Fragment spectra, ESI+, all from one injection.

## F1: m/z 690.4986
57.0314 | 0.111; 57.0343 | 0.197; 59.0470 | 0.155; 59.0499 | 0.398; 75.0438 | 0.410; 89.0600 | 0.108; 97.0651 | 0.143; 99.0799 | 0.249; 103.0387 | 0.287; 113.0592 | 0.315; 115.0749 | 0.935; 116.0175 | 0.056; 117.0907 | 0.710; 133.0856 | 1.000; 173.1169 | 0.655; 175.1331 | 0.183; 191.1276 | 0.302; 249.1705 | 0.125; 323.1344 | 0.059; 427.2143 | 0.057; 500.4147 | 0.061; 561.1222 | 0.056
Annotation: C33H72NO13+; most likely C33H68O13 as [M+NH4]+. No structure assigned. tR 7.5 min.
Peak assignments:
  m/z 191.1276 C9H19O4+
  m/z 175.1331 C9H19O3+
  m/z 173.1169 C9H17O3+
  m/z 133.0856 C6H13O3+
  m/z 117.0907 C6H13O2+
  m/z 115.0749 C6H11O2+
  m/z 113.0592 C6H9O2+
  m/z 103.0387 C4H7O3+
  m/z 99.0799 C6H11O+
  m/z 97.0651 C6H9O+
  m/z 89.0600 C4H9O2+
  m/z 75.0438 C3H7O2+
  m/z 59.0499 C3H7O+
  m/z 57.0343 C3H5O+

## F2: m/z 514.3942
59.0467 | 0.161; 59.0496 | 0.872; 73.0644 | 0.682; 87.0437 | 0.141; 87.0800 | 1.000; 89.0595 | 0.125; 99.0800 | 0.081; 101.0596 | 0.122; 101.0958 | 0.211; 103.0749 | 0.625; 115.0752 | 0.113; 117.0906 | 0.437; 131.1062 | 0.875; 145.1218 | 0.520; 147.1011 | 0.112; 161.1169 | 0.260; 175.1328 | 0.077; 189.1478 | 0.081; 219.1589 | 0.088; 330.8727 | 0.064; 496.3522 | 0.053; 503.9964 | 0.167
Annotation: C25H56NO9+; most likely C25H52O9 as [M+NH4]+. No structure assigned. Likely class: Organooxygen compounds. tR 8.4 min.
Peak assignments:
  m/z 219.1589 C11H23O4+
  m/z 189.1478 C10H21O3+
  m/z 175.1328 C9H19O3+
  m/z 161.1169 C8H17O3+
  m/z 147.1011 C7H15O3+
  m/z 145.1218 C8H17O2+
  m/z 131.1062 C7H15O2+
  m/z 117.0906 C6H13O2+
  m/z 115.0752 C6H11O2+
  m/z 103.0749 C5H11O2+
  m/z 101.0958 C6H13O+
  m/z 101.0596 C5H9O2+
  m/z 99.0800 C6H11O+
  m/z 89.0595 C4H9O2+
  m/z 87.0800 C5H11O+
  m/z 87.0437 C4H7O2+
  m/z 73.0644 C4H9O+
  m/z 59.0496 C3H7O+

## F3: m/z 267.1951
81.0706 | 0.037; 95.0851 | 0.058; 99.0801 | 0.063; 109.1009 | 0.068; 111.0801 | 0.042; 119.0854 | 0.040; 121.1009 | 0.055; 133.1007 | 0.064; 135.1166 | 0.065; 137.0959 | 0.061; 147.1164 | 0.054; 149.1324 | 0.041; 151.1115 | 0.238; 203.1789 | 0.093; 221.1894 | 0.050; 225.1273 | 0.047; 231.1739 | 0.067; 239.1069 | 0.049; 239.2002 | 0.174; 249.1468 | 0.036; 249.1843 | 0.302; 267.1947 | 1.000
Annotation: The ion is C16H27O3+. tR 8.2 min.
Ranked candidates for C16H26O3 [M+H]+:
  5-Pentyl-2-furanheptanoic acid, CCCCCc1ccc(CCCCCCC(=O)O)o1: 0.10
  3,4-Dimethyl-5-propyl-2-furanheptanoic acid, CCCc1oc(CCCCCCC(=O)O)c(C)c1C: 0.03
  none of these: 0.87
Peak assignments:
  m/z 267.1947 C16H27O3+ (precursor)
  m/z 249.1843 C16H25O2+
  m/z 239.2002 C15H27O2+
  m/z 231.1739 C16H23O+
  m/z 221.1894 C15H25O+
  m/z 203.1789 C15H23+
  m/z 151.1115 C10H15O+
  m/z 149.1324 C11H17+
  m/z 147.1164 C11H15+
  m/z 137.0959 C9H13O+
  m/z 135.1166 C10H15+
  m/z 133.1007 C10H13+
  m/z 121.1009 C9H13+
  m/z 119.0854 C9H11+
  m/z 111.0801 C7H11O+
  m/z 109.1009 C8H13+
  m/z 99.0801 C6H11O+
  m/z 95.0851 C7H11+
  m/z 81.0706 C6H9+

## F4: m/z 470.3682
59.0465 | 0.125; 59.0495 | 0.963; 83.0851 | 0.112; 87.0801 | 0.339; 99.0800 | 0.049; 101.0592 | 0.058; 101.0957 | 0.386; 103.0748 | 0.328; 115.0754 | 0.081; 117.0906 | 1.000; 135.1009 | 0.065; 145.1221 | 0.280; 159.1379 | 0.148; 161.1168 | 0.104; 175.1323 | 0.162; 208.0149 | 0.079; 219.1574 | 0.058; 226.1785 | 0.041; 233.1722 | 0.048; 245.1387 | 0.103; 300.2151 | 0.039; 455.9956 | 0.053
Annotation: C23H52NO8+; most likely C23H48O8 as [M+NH4]+. No structure assigned. Likely class: Organooxygen compounds. tR 8.4 min.
Ranked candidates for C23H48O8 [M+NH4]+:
  CCOCC(C)OCC(C)OCC(C)OCC(C)OCC(C)OCC(C)OCC(C)O: 0.34
  CCOC(C)COC(C)COC(C)COC(C)COC(C)COC(C)COC(C)CO: 0.09
  CC(C)OCC(C)OCC(C)OCC(C)OCC(C)OCC(C)OCC(C)OCCO (in silico): 0.04
  none of these: 0.53
Peak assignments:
  m/z 245.1387 C12H21O5+
  m/z 175.1323 C9H19O3+
  m/z 161.1168 C8H17O3+
  m/z 159.1379 C9H19O2+
  m/z 145.1221 C8H17O2+
  m/z 135.1009 C6H15O3+
  m/z 117.0906 C6H13O2+
  m/z 115.0754 C6H11O2+
  m/z 103.0748 C5H11O2+
  m/z 101.0957 C6H13O+
  m/z 101.0592 C5H9O2+
  m/z 99.0800 C6H11O+
  m/z 87.0801 C5H11O+
  m/z 83.0851 C6H11+
  m/z 59.0495 C3H7O+

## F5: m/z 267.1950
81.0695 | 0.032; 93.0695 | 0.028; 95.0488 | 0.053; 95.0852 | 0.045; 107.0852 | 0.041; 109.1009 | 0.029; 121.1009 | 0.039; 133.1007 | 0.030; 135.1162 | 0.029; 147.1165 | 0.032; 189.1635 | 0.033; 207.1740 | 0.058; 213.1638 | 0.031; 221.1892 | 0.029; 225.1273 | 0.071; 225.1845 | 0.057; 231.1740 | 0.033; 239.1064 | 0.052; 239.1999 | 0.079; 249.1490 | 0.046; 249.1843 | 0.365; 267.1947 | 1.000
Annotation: The ion is C16H27O3+. tR 7.9 min.
Peak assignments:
  m/z 267.1947 C16H27O3+ (precursor)
  m/z 249.1843 C16H25O2+
  m/z 239.1999 C15H27O2+
  m/z 231.1740 C16H23O+
  m/z 225.1845 C14H25O2+
  m/z 221.1892 C15H25O+
  m/z 213.1638 C16H21+
  m/z 207.1740 C14H23O+
  m/z 189.1635 C14H21+
  m/z 147.1165 C11H15+
  m/z 135.1162 C10H15+
  m/z 133.1007 C10H13+
  m/z 121.1009 C9H13+
  m/z 109.1009 C8H13+
  m/z 107.0852 C8H11+
  m/z 95.0852 C7H11+
  m/z 95.0488 C6H7O+
  m/z 93.0695 C7H9+
  m/z 81.0695 C6H9+

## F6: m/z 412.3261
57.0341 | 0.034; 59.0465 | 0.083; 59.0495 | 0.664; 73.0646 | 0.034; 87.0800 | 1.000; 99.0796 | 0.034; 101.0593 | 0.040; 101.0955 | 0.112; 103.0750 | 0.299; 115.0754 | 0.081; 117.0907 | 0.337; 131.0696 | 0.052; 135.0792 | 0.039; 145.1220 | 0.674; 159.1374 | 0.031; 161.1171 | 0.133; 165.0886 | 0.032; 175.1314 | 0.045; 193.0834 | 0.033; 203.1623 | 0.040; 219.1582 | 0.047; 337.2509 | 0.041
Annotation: C20H46NO7+; most likely C20H42O7 as [M+NH4]+. No structure assigned. Likely class: Organooxygen compounds. tR 7.9 min.
Ranked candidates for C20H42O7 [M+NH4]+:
  CCOCC(C)OCC(C)OCC(C)OCC(C)OCC(C)OCC(C)O: 0.41
  CCOC(C)COC(C)COC(C)COC(C)COC(C)COC(C)CO: 0.25
  none of these: 0.34
Peak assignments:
  m/z 219.1582 C11H23O4+
  m/z 175.1314 C9H19O3+
  m/z 161.1171 C8H17O3+
  m/z 145.1220 C8H17O2+
  m/z 131.0696 C6H11O3+
  m/z 117.0907 C6H13O2+
  m/z 115.0754 C6H11O2+
  m/z 103.0750 C5H11O2+
  m/z 101.0955 C6H13O+
  m/z 101.0593 C5H9O2+
  m/z 87.0800 C5H11O+
  m/z 59.0495 C3H7O+

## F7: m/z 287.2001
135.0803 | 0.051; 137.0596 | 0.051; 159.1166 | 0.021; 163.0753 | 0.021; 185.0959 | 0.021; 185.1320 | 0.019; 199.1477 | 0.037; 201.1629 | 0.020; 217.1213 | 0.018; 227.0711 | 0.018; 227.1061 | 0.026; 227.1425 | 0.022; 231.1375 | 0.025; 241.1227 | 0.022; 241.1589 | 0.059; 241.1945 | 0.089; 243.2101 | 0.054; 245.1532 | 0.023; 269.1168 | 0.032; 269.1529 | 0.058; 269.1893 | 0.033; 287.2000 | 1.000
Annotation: The ion is C19H27O2+. tR 7.6 min.
Peak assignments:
  m/z 287.2000 C19H27O2+ (precursor)
  m/z 269.1893 C19H25O+
  m/z 245.1532 C16H21O2+
  m/z 243.2101 C18H27+
  m/z 241.1945 C18H25+
  m/z 241.1589 C17H21O+
  m/z 231.1375 C15H19O2+
  m/z 227.1425 C16H19O+
  m/z 217.1213 C14H17O2+
  m/z 201.1629 C15H21+
  m/z 199.1477 C15H19+
  m/z 185.1320 C14H17+
  m/z 185.0959 C13H13O+
  m/z 163.0753 C10H11O2+
  m/z 159.1166 C12H15+
  m/z 137.0596 C8H9O2+
  m/z 135.0803 C9H11O+

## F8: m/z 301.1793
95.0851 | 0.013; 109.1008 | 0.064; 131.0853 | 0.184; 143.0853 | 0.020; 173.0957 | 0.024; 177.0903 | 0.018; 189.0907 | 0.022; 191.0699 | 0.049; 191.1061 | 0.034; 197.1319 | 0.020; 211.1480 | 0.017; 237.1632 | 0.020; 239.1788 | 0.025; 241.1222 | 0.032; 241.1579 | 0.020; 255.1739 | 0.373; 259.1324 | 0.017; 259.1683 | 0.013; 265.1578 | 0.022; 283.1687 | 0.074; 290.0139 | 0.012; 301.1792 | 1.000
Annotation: The ion is C19H25O3+. tR 8.4 min.
Peak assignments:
  m/z 301.1792 C19H25O3+ (precursor)
  m/z 283.1687 C19H23O2+
  m/z 265.1578 C19H21O+
  m/z 259.1324 C16H19O3+
  m/z 255.1739 C18H23O+
  m/z 241.1579 C17H21O+
  m/z 241.1222 C16H17O2+
  m/z 239.1788 C18H23+
  m/z 237.1632 C18H21+
  m/z 211.1480 C16H19+
  m/z 197.1319 C15H17+
  m/z 191.1061 C12H15O2+
  m/z 191.0699 C11H11O3+
  m/z 189.0907 C12H13O2+
  m/z 177.0903 C11H13O2+
  m/z 173.0957 C12H13O+
  m/z 143.0853 C11H11+
  m/z 131.0853 C10H11+
  m/z 109.1008 C8H13+

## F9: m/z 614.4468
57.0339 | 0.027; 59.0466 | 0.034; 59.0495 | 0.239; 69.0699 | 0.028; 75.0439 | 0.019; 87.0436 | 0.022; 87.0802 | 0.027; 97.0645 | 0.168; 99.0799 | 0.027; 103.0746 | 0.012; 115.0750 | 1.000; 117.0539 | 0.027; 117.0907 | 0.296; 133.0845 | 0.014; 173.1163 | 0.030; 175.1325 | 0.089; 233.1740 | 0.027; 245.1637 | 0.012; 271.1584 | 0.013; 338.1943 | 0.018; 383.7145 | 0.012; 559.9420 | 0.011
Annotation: C30H64NO11+; most likely C30H60O11 as [M+NH4]+. No structure assigned. Likely class: Organooxygen compounds. tR 8.6 min.
Ranked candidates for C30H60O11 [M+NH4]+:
  CC(O)COC(C)COC(C)COC(C)COC(C)COC(C)COC(C)COC(C)COC(C)COCC1CO1 (in silico): 0.13
  none of these: 0.87
Peak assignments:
  m/z 175.1325 C9H19O3+
  m/z 117.0907 C6H13O2+
  m/z 115.0750 C6H11O2+
  m/z 97.0645 C6H9O+
  m/z 59.0495 C3H7O+

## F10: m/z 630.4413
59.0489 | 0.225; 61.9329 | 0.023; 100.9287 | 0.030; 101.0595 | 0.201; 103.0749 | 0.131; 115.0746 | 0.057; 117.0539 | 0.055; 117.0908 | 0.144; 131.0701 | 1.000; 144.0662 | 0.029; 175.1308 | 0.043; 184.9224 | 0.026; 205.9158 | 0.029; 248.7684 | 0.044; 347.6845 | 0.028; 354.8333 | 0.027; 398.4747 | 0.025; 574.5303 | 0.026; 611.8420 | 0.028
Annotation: C30H64NO12+; most likely C30H60O12 as [M+NH4]+. No structure assigned. tR 8.4 min.
Ranked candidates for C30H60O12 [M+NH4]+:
  CC(O)COC(C)COC(C)COC(C)COC(C)COC(C)COC(C)COC(C)COC(C)COC(C)C(=O)O (in silico): 0.11
  CC(O)COC(C)COC(C)COC(C)COC(C)COC(C)COC(C)COC(C)COC(C)COCCC(=O)O: 0.04
  none of these: 0.85
Peak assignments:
  m/z 131.0701 C6H11O3+
  m/z 117.0908 C6H13O2+
  m/z 117.0539 C5H9O3+
  m/z 115.0746 C6H11O2+
  m/z 103.0749 C5H11O2+
  m/z 101.0595 C5H9O2+
  m/z 59.0489 C3H7O+

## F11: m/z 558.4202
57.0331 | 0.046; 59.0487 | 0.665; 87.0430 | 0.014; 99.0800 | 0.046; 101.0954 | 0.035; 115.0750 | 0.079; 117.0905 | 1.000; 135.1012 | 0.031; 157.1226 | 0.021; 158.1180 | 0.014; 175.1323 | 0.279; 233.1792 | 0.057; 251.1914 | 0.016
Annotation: [M+NH4]+ of C27H56O10: PPG (9), CC(O)COC(C)COC(C)COC(C)COC(C)COC(C)COC(C)COC(C)COC(C)CO. Likely class: Organooxygen compounds. tR 7.8 min.
Ranked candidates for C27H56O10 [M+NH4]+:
  PPG (9), CC(O)COC(C)COC(C)COC(C)COC(C)COC(C)COC(C)COC(C)COC(C)CO: 0.95
  none of these: 0.05
Peak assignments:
  m/z 175.1323 C9H19O3+
  m/z 117.0905 C6H13O2+
  m/z 115.0750 C6H11O2+
  m/z 99.0800 C6H11O+
  m/z 59.0487 C3H7O+
  m/z 57.0331 C3H5O+

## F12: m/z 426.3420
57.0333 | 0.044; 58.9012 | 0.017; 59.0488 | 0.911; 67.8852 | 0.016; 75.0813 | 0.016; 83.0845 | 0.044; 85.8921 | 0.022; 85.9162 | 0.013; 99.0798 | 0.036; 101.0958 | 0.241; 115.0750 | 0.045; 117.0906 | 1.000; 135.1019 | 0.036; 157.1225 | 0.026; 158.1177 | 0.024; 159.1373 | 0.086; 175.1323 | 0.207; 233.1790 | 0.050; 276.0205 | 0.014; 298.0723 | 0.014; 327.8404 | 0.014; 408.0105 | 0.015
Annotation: C21H48NO7+; most likely C21H44O7 as [M+NH4]+. No structure assigned. tR 8.5 min.
Ranked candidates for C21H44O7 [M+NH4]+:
  CC(O)COC(C)COC(C)COC(C)COC(C)COC(C)COC(C)C (in silico): 0.10
  CC(C)OC(C)COC(C)COC(C)COC(C)COC(C)COC(C)CO: 0.05
  none of these: 0.85
Peak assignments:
  m/z 175.1323 C9H19O3+
  m/z 159.1373 C9H19O2+
  m/z 117.0906 C6H13O2+
  m/z 115.0750 C6H11O2+
  m/z 101.0958 C6H13O+
  m/z 83.0845 C6H11+
  m/z 59.0488 C3H7O+
  m/z 57.0333 C3H5O+

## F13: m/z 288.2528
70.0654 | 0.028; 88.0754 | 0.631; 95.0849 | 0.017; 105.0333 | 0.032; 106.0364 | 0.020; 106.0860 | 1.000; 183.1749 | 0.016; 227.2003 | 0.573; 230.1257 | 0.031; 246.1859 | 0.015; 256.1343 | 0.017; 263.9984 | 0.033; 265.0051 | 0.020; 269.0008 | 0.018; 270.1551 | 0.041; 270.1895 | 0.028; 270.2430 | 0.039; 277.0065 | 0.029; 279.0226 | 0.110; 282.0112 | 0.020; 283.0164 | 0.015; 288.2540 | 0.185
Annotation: [M+H]+, C16H33NO3, C(CCCC)CCCCCCC(=O)N(CCO)CCO, Lauryl diethanolamide [level 2] Chain isomers are possible. Class: Lipids and lipid-like molecules > Fatty Acyls. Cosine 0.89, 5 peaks. tR 8.6 min.
Peak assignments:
  m/z 288.2540 C16H34NO3+ (precursor)
  m/z 270.2430 C16H32NO2+
  m/z 227.2003 C14H27O2+
  m/z 106.0860 C4H12NO2+
  m/z 88.0754 C4H10NO+
  m/z 70.0654 C4H8N+

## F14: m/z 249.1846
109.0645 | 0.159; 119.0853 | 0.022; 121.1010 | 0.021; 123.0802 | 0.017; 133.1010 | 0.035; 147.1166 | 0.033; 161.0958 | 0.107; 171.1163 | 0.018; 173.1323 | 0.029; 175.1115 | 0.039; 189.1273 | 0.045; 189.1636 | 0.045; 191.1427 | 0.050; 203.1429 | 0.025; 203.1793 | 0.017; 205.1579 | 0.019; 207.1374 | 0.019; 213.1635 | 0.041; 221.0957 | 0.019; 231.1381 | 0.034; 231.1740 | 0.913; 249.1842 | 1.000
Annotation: The ion is C16H25O2+. tR 8.0 min.
Peak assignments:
  m/z 249.1842 C16H25O2+ (precursor)
  m/z 231.1740 C16H23O+
  m/z 213.1635 C16H21+
  m/z 191.1427 C13H19O+
  m/z 189.1636 C14H21+
  m/z 189.1273 C13H17O+
  m/z 175.1115 C12H15O+
  m/z 161.0958 C11H13O+
  m/z 109.0645 C7H9O+

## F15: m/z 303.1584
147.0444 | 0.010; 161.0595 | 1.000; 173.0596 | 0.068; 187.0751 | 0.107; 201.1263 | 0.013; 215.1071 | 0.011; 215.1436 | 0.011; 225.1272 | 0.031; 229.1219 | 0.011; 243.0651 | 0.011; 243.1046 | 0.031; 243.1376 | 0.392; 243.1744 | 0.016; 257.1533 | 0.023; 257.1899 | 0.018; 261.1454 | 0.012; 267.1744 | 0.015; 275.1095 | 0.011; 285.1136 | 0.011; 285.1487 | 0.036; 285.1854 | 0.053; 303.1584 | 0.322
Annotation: C18H23O4+; most likely C18H22O4 as [M+H]+. No structure assigned. tR 7.9 min.
Ranked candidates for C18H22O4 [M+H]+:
  COC(=O)C1(C)CCCC2(C)c3ccc(O)cc3C(=O)CC12: 0.10
  COC(=O)C1(C)CCCC2(C)c3cc(O)c(O)cc3C=CC12: 0.08
  COC(=O)C1(C)CCCC2(C)c3cc(O)ccc3C(=O)CC12 (in silico): 0.03
  none of these: 0.79
Peak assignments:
  m/z 303.1584 C18H23O4+ (precursor)
  m/z 243.1376 C16H19O2+
  m/z 187.0751 C12H11O2+
  m/z 173.0596 C11H9O2+
  m/z 161.0595 C10H9O2+

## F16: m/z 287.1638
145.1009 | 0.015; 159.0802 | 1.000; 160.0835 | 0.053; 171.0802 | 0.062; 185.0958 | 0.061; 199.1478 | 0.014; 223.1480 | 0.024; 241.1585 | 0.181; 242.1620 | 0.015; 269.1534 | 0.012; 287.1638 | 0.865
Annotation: The ion is C18H23O3+. tR 8.4 min.
Peak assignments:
  m/z 287.1638 C18H23O3+ (precursor)
  m/z 241.1585 C17H21O+
  m/z 185.0958 C13H13O+
  m/z 171.0802 C12H11O+
  m/z 159.0802 C11H11O+

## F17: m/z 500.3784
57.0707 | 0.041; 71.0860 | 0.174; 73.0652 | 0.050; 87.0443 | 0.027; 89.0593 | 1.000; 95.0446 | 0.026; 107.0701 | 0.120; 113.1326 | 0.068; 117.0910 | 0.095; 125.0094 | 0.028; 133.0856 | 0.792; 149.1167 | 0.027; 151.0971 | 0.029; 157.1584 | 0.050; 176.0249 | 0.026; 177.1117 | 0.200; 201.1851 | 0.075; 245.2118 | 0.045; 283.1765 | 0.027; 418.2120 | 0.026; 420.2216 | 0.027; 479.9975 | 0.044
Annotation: C24H54NO9+; most likely C24H50O9 as [M+NH4]+. No structure assigned. Likely class: Organooxygen compounds. tR 8.6 min.
Ranked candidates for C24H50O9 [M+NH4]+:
  CCCCCCCCOCCOCCOCCOCCOCCOCCOCCOCCO: 0.30
  CCCCC(CC)COCCOCCOCCOCCOCCOCCOCCOCCO: 0.03
  none of these: 0.67
Peak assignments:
  m/z 201.1851 C12H25O2+
  m/z 177.1117 C8H17O4+
  m/z 157.1584 C10H21O+
  m/z 133.0856 C6H13O3+
  m/z 117.0910 C6H13O2+
  m/z 113.1326 C8H17+
  m/z 107.0701 C4H11O3+
  m/z 89.0593 C4H9O2+
  m/z 73.0652 C4H9O+
  m/z 71.0860 C5H11+
  m/z 57.0707 C4H9+

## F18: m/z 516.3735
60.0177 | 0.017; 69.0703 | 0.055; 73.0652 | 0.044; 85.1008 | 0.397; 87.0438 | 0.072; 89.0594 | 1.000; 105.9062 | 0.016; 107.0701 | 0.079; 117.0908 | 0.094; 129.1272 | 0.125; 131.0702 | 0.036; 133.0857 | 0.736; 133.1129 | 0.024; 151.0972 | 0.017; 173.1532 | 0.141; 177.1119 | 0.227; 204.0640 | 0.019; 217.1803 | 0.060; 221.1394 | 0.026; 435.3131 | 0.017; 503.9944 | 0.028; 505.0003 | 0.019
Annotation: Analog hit: Polidocanol | CCCCCCCCCCCCOCCOCCOCCOCCOCCOCCOCCOCCOCCO | [M+NH4]+ | delta -84.0939 | -C6H12. That gives C24H50O10 ([M+NH4]+). The scaffold is a hypothesis. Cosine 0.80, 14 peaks. tR 7.4 min.
Peak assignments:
  m/z 177.1119 C8H17O4+
  m/z 173.1532 C10H21O2+
  m/z 133.0857 C6H13O3+
  m/z 131.0702 C6H11O3+
  m/z 129.1272 C8H17O+
  m/z 117.0908 C6H13O2+
  m/z 107.0701 C4H11O3+
  m/z 89.0594 C4H9O2+
  m/z 87.0438 C4H7O2+
  m/z 85.1008 C6H13+
  m/z 73.0652 C4H9O+
  m/z 69.0703 C5H9+

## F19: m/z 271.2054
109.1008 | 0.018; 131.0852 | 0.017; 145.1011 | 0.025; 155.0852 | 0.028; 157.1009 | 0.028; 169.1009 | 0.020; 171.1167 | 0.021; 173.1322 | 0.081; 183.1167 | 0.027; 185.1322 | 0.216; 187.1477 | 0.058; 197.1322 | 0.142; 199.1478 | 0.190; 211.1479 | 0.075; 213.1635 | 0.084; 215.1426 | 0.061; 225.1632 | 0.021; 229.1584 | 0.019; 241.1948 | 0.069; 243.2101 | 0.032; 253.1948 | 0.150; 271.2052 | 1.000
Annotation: The ion is C19H27O+. tR 8.2 min.
Peak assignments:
  m/z 271.2052 C19H27O+ (precursor)
  m/z 253.1948 C19H25+
  m/z 243.2101 C18H27+
  m/z 241.1948 C18H25+
  m/z 229.1584 C16H21O+
  m/z 225.1632 C17H21+
  m/z 215.1426 C15H19O+
  m/z 213.1635 C16H21+
  m/z 211.1479 C16H19+
  m/z 199.1478 C15H19+
  m/z 197.1322 C15H17+
  m/z 187.1477 C14H19+
  m/z 185.1322 C14H17+
  m/z 183.1167 C14H15+
  m/z 173.1322 C13H17+
  m/z 171.1167 C13H15+
  m/z 169.1009 C13H13+
  m/z 157.1009 C12H13+
  m/z 155.0852 C12H11+
  m/z 145.1011 C11H13+
  m/z 131.0852 C10H11+
  m/z 109.1008 C8H13+

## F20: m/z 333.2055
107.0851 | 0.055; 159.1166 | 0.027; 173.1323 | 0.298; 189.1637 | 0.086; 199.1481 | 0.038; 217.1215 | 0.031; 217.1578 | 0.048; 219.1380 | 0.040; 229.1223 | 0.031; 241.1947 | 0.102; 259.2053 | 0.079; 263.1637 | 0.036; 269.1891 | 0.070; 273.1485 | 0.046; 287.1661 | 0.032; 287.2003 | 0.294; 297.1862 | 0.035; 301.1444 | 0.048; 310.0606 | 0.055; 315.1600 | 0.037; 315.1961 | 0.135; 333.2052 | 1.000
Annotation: C20H29O4+; most likely C20H28O4 as [M+H]+. No structure assigned. tR 7.5 min.
Peak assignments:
  m/z 333.2052 C20H29O4+ (precursor)
  m/z 287.2003 C19H27O2+
  m/z 273.1485 C17H21O3+
  m/z 269.1891 C19H25O+
  m/z 263.1637 C16H23O3+
  m/z 259.2053 C18H27O+
  m/z 241.1947 C18H25+
  m/z 229.1223 C15H17O2+
  m/z 219.1380 C14H19O2+
  m/z 217.1578 C15H21O+
  m/z 217.1215 C14H17O2+
  m/z 199.1481 C15H19+
  m/z 189.1637 C14H21+
  m/z 173.1323 C13H17+
  m/z 159.1166 C12H15+
  m/z 107.0851 C8H11+

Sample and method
Source given for the study: environmental samples
Instrument: LTQ Orbitrap Elite
Study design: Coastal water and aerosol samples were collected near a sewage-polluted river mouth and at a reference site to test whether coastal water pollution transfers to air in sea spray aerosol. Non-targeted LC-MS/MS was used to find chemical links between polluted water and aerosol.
Material: sea spray aerosol on filter
Title: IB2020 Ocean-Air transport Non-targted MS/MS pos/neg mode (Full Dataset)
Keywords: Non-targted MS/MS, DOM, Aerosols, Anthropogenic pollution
